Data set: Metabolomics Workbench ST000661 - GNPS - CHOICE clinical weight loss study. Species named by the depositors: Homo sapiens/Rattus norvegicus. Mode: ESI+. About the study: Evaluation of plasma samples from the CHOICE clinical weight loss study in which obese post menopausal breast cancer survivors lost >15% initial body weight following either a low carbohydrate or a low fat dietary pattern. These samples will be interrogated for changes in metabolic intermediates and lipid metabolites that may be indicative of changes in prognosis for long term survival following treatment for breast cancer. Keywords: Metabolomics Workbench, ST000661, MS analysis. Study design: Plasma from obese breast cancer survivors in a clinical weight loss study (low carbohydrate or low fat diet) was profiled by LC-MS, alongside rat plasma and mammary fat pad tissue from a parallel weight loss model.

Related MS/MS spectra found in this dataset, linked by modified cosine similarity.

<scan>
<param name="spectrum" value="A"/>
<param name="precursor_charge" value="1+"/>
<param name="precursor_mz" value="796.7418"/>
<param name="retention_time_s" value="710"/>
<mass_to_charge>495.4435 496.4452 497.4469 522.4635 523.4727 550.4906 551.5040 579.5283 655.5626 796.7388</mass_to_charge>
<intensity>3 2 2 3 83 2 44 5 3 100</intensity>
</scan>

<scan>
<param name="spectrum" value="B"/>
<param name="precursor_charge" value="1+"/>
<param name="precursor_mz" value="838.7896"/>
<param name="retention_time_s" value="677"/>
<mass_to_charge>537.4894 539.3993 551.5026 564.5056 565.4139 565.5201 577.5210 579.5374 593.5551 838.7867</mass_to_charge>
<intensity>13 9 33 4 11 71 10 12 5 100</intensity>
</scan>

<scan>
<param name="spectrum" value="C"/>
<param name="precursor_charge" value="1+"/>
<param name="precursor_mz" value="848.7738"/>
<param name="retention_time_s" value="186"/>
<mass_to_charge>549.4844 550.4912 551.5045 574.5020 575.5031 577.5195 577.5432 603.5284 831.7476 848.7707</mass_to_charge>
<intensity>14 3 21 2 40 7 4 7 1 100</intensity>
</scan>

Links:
A to C: +52.0320, +C4H4
A to B: +42.0477, +C3H6

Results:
C: Lipid: TG 50:2 (C53H98O6, [M+NH4]+).
A: Level 3: TG 46:0 | C49H94O6 | [M+NH4]+.
B: Lipid: TG 49:0 (C52H100O6, [M+NH4]+).
